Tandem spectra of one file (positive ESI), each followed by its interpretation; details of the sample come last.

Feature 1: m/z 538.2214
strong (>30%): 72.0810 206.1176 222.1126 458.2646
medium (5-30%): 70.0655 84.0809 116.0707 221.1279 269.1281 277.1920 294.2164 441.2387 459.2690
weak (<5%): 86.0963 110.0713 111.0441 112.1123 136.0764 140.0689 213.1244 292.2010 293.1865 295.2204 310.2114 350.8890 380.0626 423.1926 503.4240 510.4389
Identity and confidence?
C25H36N3O8S+; most likely C25H35N3O8S as [M+H]+. No structure assigned. (p = 0.91). RT = 2.6 min.
Peak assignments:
  70.0655 = C4H8N+
  72.0810 = C4H10N+
  84.0809 = C5H10N+
  110.0713 = C5H8N3+
  116.0707 = C5H10NO2+
  206.1176 = C12H16NO2+
  221.1279 = C12H17N2O2+
  222.1126 = C12H16NO3+
  269.1281 = C16H17N2O2+
  277.1920 = C16H25N2O2+
  292.2010 = C16H26N3O2+
  293.1865 = C16H25N2O3+
  294.2164 = C16H28N3O2+
  441.2387 = C25H33N2O5+ (loss of H3NO3S)
  458.2646 = C25H36N3O5+ (loss of SO3)

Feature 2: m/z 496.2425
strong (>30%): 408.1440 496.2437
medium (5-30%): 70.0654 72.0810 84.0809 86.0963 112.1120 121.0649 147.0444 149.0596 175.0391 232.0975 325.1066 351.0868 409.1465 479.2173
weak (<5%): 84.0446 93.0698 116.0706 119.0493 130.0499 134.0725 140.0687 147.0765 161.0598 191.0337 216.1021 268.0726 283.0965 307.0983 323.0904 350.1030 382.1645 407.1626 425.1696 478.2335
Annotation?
C27H34N3O6+; most likely C27H33N3O6 as [M+H]+. No structure assigned. (p = 0.97). RT = 3.0 min.
Structure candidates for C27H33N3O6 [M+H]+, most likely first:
  7% COc1ccc2cc1Oc1cc(cc(OC)c1O)C=CC(=O)NCCCCNCCCNC(=O)C=C2
  5% COc1cc2ccc1Oc1cc(cc(OC)c1O)C=CC(=O)NCCCCNCCCNC(=O)C=C2 (in silico)
  4% COc1c2ccc(c1OC)Oc1cc(ccc1O)C=CC(=O)NCCCNCCCCNC(=O)C=C2
  84% not listed
Peak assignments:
  70.0654 = C4H8N+
  72.0810 = C4H10N+
  84.0446 = C4H6NO+
  84.0809 = C5H10N+
  86.0963 = C5H12N+
  93.0698 = C7H9+
  112.1120 = C7H14N+
  116.0706 = C5H10NO2+
  119.0493 = C8H7O+
  121.0649 = C8H9O+
  130.0499 = C5H8NO3+
  147.0444 = C9H7O2+
  147.0765 = C5H11N2O3+
  149.0596 = C9H9O2+
  175.0391 = C10H7O3+
  191.0337 = C10H7O4+
  216.1021 = C13H14NO2+
  232.0975 = C13H14NO3+
  268.0726 = C14H10N3O3+
  283.0965 = C17H15O4+
  323.0904 = C19H15O5+ (loss of C8H19N3O)
  325.1066 = C19H17O5+ (loss of C8H17N3O)
  350.1030 = C20H16NO5+ (loss of C7H18N2O)
  351.0868 = C20H15O6+ (loss of C7H19N3)
  382.1645 = C22H24NO5+ (loss of C5H10N2O)
  408.1440 = C23H22NO6+ (loss of C4H12N2)
  425.1696 = C23H25N2O6+ (loss of C4H9N)
  478.2335 = C27H32N3O5+ (loss of H2O)
  479.2173 = C27H31N2O6+ (loss of NH3)
  496.2437 = C27H34N3O6+ (precursor)

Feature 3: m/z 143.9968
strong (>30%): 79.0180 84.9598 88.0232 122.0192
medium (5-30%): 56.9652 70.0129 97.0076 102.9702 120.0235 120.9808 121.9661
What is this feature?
Unassigned. RT = 2.5 min

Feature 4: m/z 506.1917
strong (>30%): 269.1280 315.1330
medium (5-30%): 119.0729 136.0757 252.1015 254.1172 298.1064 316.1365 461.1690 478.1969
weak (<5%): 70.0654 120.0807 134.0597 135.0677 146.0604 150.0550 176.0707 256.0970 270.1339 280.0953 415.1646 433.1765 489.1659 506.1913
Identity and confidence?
C27H28N3O7+; most likely C27H27N3O7 as [M+H]+. No structure assigned. Likely class: Carboxylic acids and derivatives. (p = 0.99). RT = 2.5 min.
Structure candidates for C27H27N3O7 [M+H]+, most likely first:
  14% NC1Cc2ccc(O)c(c2)Oc2ccc(cc2)CC(C(=O)O)NC(=O)C(Cc2ccc(O)cc2)NC1=O (in silico)
  3% NC1Cc2ccc(cc2)Oc2cc(ccc2O)CC(C(=O)O)N=C(O)C(Cc2ccc(O)cc2)N=C1O (in silico)
  83% not listed
Peak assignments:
  119.0729 = C8H9N+•
  136.0757 = C8H10NO+
  146.0604 = C9H8NO+
  176.0707 = C10H10NO2+
  252.1015 = C16H14NO2+
  254.1172 = C16H16NO2+
  269.1280 = C16H17N2O2+
  298.1064 = C17H16NO4+
  315.1330 = C17H19N2O4+ (loss of C10H9NO3)
  461.1690 = C26H25N2O6+ (loss of CH3NO)
  478.1969 = C26H28N3O6+ (loss of CO)
  506.1913 = C27H28N3O7+ (precursor)

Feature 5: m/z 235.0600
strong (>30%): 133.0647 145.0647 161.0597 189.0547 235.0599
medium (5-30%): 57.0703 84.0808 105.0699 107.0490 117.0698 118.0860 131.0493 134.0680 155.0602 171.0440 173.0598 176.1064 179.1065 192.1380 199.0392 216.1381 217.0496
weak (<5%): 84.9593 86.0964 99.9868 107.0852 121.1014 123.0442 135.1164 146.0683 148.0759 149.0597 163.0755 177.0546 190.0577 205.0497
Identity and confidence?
C12H11O5+; most likely C12H10O5 as [M+H]+. No structure assigned. (p = 0.92). RT = 2.7 min.
Peak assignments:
  105.0699 = C8H9+ (loss of C4H2O5)
  107.0490 = C7H7O+ (loss of C5H4O4)
  117.0698 = C9H9+ (loss of C3H2O5)
  131.0493 = C9H7O+ (loss of C3H4O4)
  133.0647 = C9H9O+ (loss of C3H2O4)
  145.0647 = C10H9O+ (loss of C2H2O4)
  161.0597 = C10H9O2+ (loss of C2H2O3)
  171.0440 = C11H7O2+ (loss of CH2O2 + H2O)
  173.0598 = C11H9O2+ (loss of CH2O3)
  189.0547 = C11H9O3+ (loss of CH2O2)
  199.0392 = C12H7O3+ (loss of 2 H2O)
  217.0496 = C12H9O4+ (loss of H2O)
  235.0599 = C12H11O5+ (precursor)

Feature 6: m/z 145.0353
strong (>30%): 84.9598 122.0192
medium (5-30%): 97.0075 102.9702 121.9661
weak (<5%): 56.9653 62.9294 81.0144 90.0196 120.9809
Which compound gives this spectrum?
No annotation. RT = 2.4 min

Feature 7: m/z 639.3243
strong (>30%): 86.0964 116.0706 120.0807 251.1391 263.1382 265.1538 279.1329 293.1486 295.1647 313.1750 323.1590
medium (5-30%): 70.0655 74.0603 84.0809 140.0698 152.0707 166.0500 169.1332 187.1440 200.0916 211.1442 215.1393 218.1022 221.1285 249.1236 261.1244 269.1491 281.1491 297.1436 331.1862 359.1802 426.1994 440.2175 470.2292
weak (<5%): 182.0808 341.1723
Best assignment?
C30H47N4O11+; most likely C30H46N4O11 as [M+H]+. No structure assigned. (p = 0.96). RT = 3.0 min.
Structure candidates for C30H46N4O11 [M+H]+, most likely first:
  18% CC(C)CC(NC(=O)C(NCC(=O)C(O)C(O)C(O)CO)C(C)O)C(=O)NC(Cc1ccccc1)C(=O)N1CCCC1C(=O)O (in silico)
  82% not listed
Peak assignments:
  70.0655 = C4H8N+
  74.0603 = C3H8NO+
  84.0809 = C5H10N+
  86.0964 = C5H12N+
  116.0706 = C5H10NO2+
  120.0807 = C8H10N+
  140.0698 = C7H10NO2+
  152.0707 = C8H10NO2+
  166.0500 = C8H8NO3+
  169.1332 = C9H17N2O+
  182.0808 = C9H12NO3+
  187.1440 = C9H19N2O2+
  200.0916 = C9H14NO4+
  211.1442 = C11H19N2O2+
  215.1393 = C10H19N2O3+
  218.1022 = C9H16NO5+
  221.1285 = C12H17N2O2+
  249.1236 = C13H17N2O3+
  251.1391 = C13H19N2O3+
  261.1244 = C14H17N2O3+
  263.1382 = C14H19N2O3+
  265.1538 = C14H21N2O3+
  269.1491 = C13H21N2O4+
  279.1329 = C14H19N2O4+
  281.1491 = C14H21N2O4+
  293.1486 = C15H21N2O4+
  295.1647 = C15H23N2O4+
  297.1436 = C14H21N2O5+
  313.1750 = C15H25N2O5+
  323.1590 = C16H23N2O5+
  331.1862 = C15H27N2O6+
  341.1723 = C16H25N2O6+
  359.1802 = C16H27N2O7+
  440.2175 = C26H32O6+•
  470.2292 = C27H34O7+•

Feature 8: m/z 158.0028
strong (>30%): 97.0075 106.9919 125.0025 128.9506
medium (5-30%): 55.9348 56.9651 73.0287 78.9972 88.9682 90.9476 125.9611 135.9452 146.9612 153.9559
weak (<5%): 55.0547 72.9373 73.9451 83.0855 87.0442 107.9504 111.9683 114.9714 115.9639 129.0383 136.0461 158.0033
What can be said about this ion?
Unknown. RT = 2.7 min

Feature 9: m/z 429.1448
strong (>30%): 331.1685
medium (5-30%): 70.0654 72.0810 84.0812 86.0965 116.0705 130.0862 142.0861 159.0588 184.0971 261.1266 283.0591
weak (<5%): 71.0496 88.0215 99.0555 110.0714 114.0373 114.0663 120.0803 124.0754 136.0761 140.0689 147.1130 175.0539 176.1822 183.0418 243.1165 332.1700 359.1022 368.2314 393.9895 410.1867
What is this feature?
C15H30N2O8PS+; most likely C15H29N2O8PS as [M+H]+. No structure assigned. (p = 0.93). RT = 2.9 min.
Structure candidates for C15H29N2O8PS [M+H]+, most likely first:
  48% butanoyl-4'-phosphopantetheine, CCCC(=O)SCCNC(=O)CCNC(=O)C(O)C(C)(C)COP(=O)(O)O
  52% not listed
Peak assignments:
  70.0654 = C4H8N+
  72.0810 = C4H10N+
  84.0812 = C5H10N+
  86.0965 = C5H12N+
  88.0215 = C3H6NS+
  99.0555 = C4H7N2O+
  116.0705 = C5H10NO2+
  130.0862 = C6H12NO2+
  142.0861 = C7H12NO2+
  159.0588 = C6H11N2OS+
  184.0971 = C9H14NO3+
  261.1266 = C11H21N2O3S+ (loss of C4H9O5P)
  331.1685 = C15H27N2O4S+ (loss of H3PO4)

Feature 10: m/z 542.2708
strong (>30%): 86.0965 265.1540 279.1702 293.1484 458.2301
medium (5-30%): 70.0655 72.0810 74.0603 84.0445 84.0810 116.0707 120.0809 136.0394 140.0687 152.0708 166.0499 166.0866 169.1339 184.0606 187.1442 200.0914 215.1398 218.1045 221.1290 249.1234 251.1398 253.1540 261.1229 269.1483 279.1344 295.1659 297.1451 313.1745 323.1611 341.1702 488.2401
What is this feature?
C25H40N3O10+; most likely C25H39N3O10 as [M+H]+. No structure assigned. Likely class: Carboxylic acids and derivatives. (p = 0.94). RT = 2.8 min.
Structure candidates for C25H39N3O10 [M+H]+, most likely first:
  16% CC(C)CC(NC(=O)C(NCC(=O)C(O)C(O)C(O)CO)C(C)O)C(=O)NC(Cc1ccccc1)C(=O)O (in silico)
  3% CCC(C)C(NC(=O)C(NCC(=O)C(O)C(O)C(O)CO)C(C)O)C(=O)NC(Cc1ccccc1)C(=O)O (in silico)
  81% not listed
Peak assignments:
  70.0655 = C4H8N+
  72.0810 = C4H10N+
  74.0603 = C3H8NO+
  84.0445 = C4H6NO+
  84.0810 = C5H10N+
  86.0965 = C5H12N+
  116.0707 = C5H10NO2+
  120.0809 = C8H10N+
  136.0394 = C7H6NO2+
  152.0708 = C8H10NO2+
  166.0499 = C8H8NO3+
  166.0866 = C9H12NO2+
  169.1339 = C9H17N2O+
  184.0606 = C8H10NO4+
  187.1442 = C9H19N2O2+
  200.0914 = C9H14NO4+
  215.1398 = C10H19N2O3+
  218.1045 = C12H14N2O2+•
  221.1290 = C12H17N2O2+
  249.1234 = C13H17N2O3+
  251.1398 = C13H19N2O3+
  253.1540 = C13H21N2O3+
  261.1229 = C14H17N2O3+
  265.1540 = C14H21N2O3+
  269.1483 = C13H21N2O4+
  279.1344 = C14H19N2O4+
  279.1702 = C15H23N2O3+
  293.1484 = C15H21N2O4+
  295.1659 = C15H23N2O4+
  297.1451 = C14H21N2O5+
  313.1745 = C15H25N2O5+
  323.1611 = C16H23N2O5+
  341.1702 = C16H25N2O6+
  458.2301 = C24H32N3O6+ (loss of CH8O4)
  488.2401 = C25H34N3O7+ (loss of 3 H2O)

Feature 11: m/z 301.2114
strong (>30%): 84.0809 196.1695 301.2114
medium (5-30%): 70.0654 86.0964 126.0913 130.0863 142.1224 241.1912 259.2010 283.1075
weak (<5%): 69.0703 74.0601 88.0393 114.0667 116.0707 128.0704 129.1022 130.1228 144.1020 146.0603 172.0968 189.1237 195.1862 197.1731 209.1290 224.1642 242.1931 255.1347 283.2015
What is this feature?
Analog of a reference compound (CCCNCCCCC(NC(C)=O)C(=O)O); mass difference +70.0419, +C4H6O. Formula C15H28N2O4, [M+H]+. The scaffold is a hypothesis. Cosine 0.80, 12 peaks. RT = 2.4 min.
Peak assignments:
  84.0809 = C5H10N+
  86.0964 = C5H12N+
  126.0913 = C7H12NO+ (loss of C8H17NO3)
  130.0863 = C6H12NO2+ (loss of C9H17NO2)
  172.0968 = C8H14NO3+ (loss of C7H15NO)
  196.1695 = C12H22NO+ (loss of C3H7NO3)
  224.1642 = C13H22NO2+ (loss of C2H7NO2)
  241.1912 = C13H25N2O2+ (loss of C2H4O2)
  259.2010 = C13H27N2O3+ (loss of C2H2O)
  283.2015 = C15H27N2O3+ (loss of H2O)
  301.2114 = C15H29N2O4+ (precursor)

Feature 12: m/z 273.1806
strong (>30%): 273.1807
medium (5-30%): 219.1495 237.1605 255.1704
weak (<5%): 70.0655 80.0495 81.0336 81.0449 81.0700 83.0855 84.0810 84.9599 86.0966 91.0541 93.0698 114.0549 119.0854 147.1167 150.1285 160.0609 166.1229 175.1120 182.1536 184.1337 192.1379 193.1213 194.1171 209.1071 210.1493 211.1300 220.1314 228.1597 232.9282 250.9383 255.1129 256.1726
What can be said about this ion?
C13H25N2O4+; most likely C13H24N2O4 as [M+H]+. No structure assigned. (p = 0.86). RT = 2.4 min.
Peak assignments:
  70.0655 = C4H8N+
  80.0495 = C5H6N+ (loss of C8H19NO4)
  81.0336 = C5H5O+ (loss of C8H20N2O3)
  81.0449 = C4H5N2+ (loss of C9H20O4)
  81.0700 = C6H9+ (loss of C7H16N2O4)
  83.0855 = C6H11+ (loss of C7H14N2O4)
  84.0810 = C5H10N+ (loss of C8H15NO4)
  86.0966 = C5H12N+ (loss of C8H13NO4)
  91.0541 = C7H7+ (loss of C6H18N2O4)
  93.0698 = C7H9+ (loss of C6H16N2O4)
  114.0549 = C5H8NO2+ (loss of C8H17NO2)
  119.0854 = C9H11+ (loss of C4H14N2O4)
  147.1167 = C11H15+ (loss of C2H10N2O4)
  150.1285 = C10H16N+ (loss of C3H9NO4)
  160.0609 = C6H10NO4+ (loss of C7H15N)
  166.1229 = C10H16NO+ (loss of C3H9NO3)
  175.1120 = C12H15O+ (loss of CH10N2O3)
  182.1536 = C11H20NO+ (loss of C2H5NO3)
  184.1337 = C10H18NO2+ (loss of C3H7NO2)
  192.1379 = C12H18NO+ (loss of CH7NO3)
  193.1213 = C12H17O2+ (loss of CH8N2O2)
  194.1171 = C11H16NO2+ (loss of C2H9NO2)
  210.1493 = C12H20NO2+ (loss of CH5NO2)
  219.1495 = C13H19N2O+ (loss of 3 H2O)
  228.1597 = C12H22NO3+ (loss of CH3NO)
  237.1605 = C13H21N2O2+ (loss of 2 H2O)
  255.1704 = C13H23N2O3+ (loss of H2O)
  273.1807 = C13H25N2O4+ (precursor)

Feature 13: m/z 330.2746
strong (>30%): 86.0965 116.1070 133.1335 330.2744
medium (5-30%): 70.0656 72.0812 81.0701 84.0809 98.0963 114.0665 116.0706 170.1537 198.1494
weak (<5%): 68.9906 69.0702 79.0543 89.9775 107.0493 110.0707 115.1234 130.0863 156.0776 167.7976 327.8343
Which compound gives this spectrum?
C17H36N3O3+; most likely C17H35N3O3 as [M+H]+. No structure assigned. (p = 0.97). RT = 2.8 min.
Peak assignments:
  70.0656 = C4H8N+
  72.0812 = C4H10N+
  81.0701 = C6H9+
  84.0809 = C5H10N+
  86.0965 = C5H12N+
  98.0963 = C6H12N+
  107.0493 = C7H7O+
  110.0707 = C5H8N3+
  114.0665 = C4H8N3O+
  116.0706 = C5H10NO2+
  116.1070 = C6H14NO+
  133.1335 = C6H17N2O+ (loss of C11H19NO2)
  170.1537 = C10H20NO+ (loss of C7H16N2O2)
  198.1494 = C11H20NO2+ (loss of C6H16N2O)
  330.2744 = C17H36N3O3+ (precursor)

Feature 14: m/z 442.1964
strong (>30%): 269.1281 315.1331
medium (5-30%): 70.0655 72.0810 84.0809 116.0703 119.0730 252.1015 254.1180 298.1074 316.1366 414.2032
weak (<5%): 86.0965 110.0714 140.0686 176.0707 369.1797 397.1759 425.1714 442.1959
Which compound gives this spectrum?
C23H28N3O6+; most likely C23H27N3O6 as [M+H]+. No structure assigned. (p = 0.99). RT = 2.3 min.
Structure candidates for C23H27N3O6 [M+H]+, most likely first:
  17% CC(C)C1NC(=O)C(N)Cc2ccc(O)c(c2)Oc2ccc(cc2)CC(C(=O)O)NC1=O (in silico)
  83% not listed
Peak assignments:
  70.0655 = C4H8N+
  72.0810 = C4H10N+
  84.0809 = C5H10N+
  116.0703 = C5H10NO2+
  119.0730 = C8H9N+•
  252.1015 = C16H14NO2+ (loss of C7H14N2O4)
  254.1180 = C16H16NO2+ (loss of C7H12N2O4)
  269.1281 = C16H17N2O2+ (loss of C7H11NO4)
  298.1074 = C17H16NO4+ (loss of C6H12N2O2)
  315.1331 = C17H19N2O4+ (loss of C6H9NO2)
  414.2032 = C22H28N3O5+ (loss of CO)
  442.1959 = C23H28N3O6+ (precursor)

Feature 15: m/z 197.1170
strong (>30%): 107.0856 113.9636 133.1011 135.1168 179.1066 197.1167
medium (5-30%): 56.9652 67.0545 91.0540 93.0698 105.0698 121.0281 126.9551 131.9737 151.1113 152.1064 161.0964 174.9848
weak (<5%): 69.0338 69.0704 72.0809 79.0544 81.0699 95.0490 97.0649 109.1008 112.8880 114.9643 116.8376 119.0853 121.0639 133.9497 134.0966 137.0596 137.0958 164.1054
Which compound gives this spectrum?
Formula C11H16O3, ion [M+H]+. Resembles Loliolide (CC1(C)CC(O)CC2(C)OC(=O)C=C12) but not peak for peak; possibly an isomer. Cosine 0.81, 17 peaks. RT = 2.9 min.
Peak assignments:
  79.0544 = C6H7+ (loss of C5H10O3)
  81.0699 = C6H9+ (loss of C5H8O3)
  91.0540 = C7H7+ (loss of C4H10O3)
  93.0698 = C7H9+ (loss of C4H8O3)
  95.0490 = C6H7O+ (loss of C5H10O2)
  105.0698 = C8H9+ (loss of C3H8O3)
  107.0856 = C8H11+ (loss of C3H6O3)
  109.1008 = C8H13+ (loss of C3H4O3)
  119.0853 = C9H11+ (loss of C2H6O3)
  121.0639 = C8H9O+ (loss of C3H8O2)
  133.1011 = C10H13+ (loss of CH2O2 + H2O)
  135.1168 = C10H15+ (loss of CH2O3)
  137.0596 = C8H9O2+ (loss of C3H8O)
  137.0958 = C9H13O+ (loss of C2H4O2)
  151.1113 = C10H15O+ (loss of CH2O2)
  161.0964 = C11H13O+ (loss of 2 H2O)
  179.1066 = C11H15O2+ (loss of H2O)
  197.1167 = C11H17O3+ (precursor)

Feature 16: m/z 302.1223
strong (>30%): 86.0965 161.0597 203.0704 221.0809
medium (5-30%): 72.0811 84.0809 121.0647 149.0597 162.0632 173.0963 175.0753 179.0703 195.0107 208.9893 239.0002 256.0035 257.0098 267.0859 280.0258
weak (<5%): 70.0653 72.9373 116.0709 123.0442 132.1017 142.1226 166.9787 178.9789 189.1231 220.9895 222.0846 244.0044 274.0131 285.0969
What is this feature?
The ion is C13H20NO7+. (p = 0.93). RT = 2.6 min.
Peak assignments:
  121.0647 = C8H9O+ (loss of C5H11NO6)
  149.0597 = C9H9O2+ (loss of C4H11NO5)
  161.0597 = C10H9O2+ (loss of C3H11NO5)
  173.0963 = C12H13O+ (loss of CH7NO6)
  175.0753 = C11H11O2+ (loss of C2H9NO5)
  179.0703 = C10H11O3+ (loss of C3H9NO4)
  203.0704 = C12H11O3+ (loss of CH9NO4)
  221.0809 = C12H13O4+ (loss of CH7NO3)
  267.0859 = C13H15O6+ (loss of H2O + NH3)
  285.0969 = C13H17O7+ (loss of NH3)

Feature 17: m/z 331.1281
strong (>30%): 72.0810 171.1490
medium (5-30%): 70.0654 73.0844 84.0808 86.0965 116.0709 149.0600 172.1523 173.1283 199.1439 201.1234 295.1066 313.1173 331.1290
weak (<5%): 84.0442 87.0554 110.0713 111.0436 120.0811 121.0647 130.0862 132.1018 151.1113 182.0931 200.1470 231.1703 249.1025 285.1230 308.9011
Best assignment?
Best formula C17H18N2O5 as [M+H]+; not identified further. RT = 2.5 min.
Peak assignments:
  70.0654 = C4H8N+
  72.0810 = C4H10N+
  84.0808 = C5H10N+
  86.0965 = C5H12N+
  116.0709 = C5H10NO2+
  149.0600 = C9H9O2+ (loss of C8H10N2O3)
  295.1066 = C17H15N2O3+ (loss of 2 H2O)
  313.1173 = C17H17N2O4+ (loss of H2O)
  331.1290 = C17H19N2O5+ (precursor)

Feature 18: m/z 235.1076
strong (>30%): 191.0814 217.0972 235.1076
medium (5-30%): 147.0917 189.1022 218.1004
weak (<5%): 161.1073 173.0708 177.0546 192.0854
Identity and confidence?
The ion is C12H15N2O3+. (p = 1.00). RT = 2.9 min.
Peak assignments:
  147.0917 = C9H11N2+ (loss of C3H4O3)
  161.1073 = C10H13N2+ (loss of C2H2O3)
  173.0708 = C10H9N2O+ (loss of C2H6O2)
  189.1022 = C11H13N2O+ (loss of CH2O2)
  191.0814 = C10H11N2O2+ (loss of C2H4O)
  217.0972 = C12H13N2O2+ (loss of H2O)
  235.1076 = C12H15N2O3+ (precursor)

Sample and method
Organism or sample type: Mus musculus
Instrument: Q Exactive
Preparation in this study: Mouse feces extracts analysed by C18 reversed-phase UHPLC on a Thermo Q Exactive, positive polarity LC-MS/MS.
Genotype: wild type
Material: feces
Medium: normal chow diet
Data set: SEED - Fpr1
